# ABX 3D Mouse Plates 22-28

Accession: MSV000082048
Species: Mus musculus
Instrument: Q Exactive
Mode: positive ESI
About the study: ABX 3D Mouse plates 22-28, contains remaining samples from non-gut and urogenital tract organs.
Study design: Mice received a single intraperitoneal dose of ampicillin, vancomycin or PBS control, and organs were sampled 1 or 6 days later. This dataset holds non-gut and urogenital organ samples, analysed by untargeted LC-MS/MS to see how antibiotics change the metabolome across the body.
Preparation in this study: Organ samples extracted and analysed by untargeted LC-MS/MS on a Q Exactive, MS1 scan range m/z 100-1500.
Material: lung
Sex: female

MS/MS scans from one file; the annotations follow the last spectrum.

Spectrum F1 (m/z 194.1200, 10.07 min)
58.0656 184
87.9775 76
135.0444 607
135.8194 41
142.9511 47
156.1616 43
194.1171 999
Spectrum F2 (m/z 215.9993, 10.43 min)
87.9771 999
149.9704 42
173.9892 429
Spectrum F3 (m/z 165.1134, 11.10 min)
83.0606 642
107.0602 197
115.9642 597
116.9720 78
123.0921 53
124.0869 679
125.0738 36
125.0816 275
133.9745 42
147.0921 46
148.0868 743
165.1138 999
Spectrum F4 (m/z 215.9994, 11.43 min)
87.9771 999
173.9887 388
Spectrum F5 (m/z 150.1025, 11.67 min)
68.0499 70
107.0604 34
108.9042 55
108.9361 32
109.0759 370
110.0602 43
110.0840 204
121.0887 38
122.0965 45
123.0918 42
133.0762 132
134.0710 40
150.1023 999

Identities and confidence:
F1 (194.1200): Unknown.
F2 (215.9993): Unknown.
F3 (165.1134): Composition C8H13N4+; not identified further. (p = 1.00).
Peak formulas, by exact mass: 83.0606 C4H7N2+ loss of C4H6N2; 107.0602 C6H7N2+ loss of C2H6N2; 123.0921 C7H11N2+ loss of CH2N2; 124.0869 C6H10N3+ loss of C2H3N; 125.0816 C5H9N4+ loss of C3H4; 148.0868 C8H10N3+ loss of NH3; 165.1138 C8H13N4+ (precursor)
F4 (215.9994): No confident match or formula.
F5 (150.1025): Composition C8H12N3+; not identified further. (p = 1.00).
Peak formulas, by exact mass: 68.0499 C4H6N+ loss of C4H6N2; 107.0604 C6H7N2+ loss of C2H5N; 109.0759 C6H9N2+ loss of C2H3N; 123.0918 C7H11N2+ loss of HCN; 133.0762 C8H9N2+ loss of NH3; 134.0710 C7H8N3+ loss of CH4; 150.1023 C8H12N3+ (precursor)
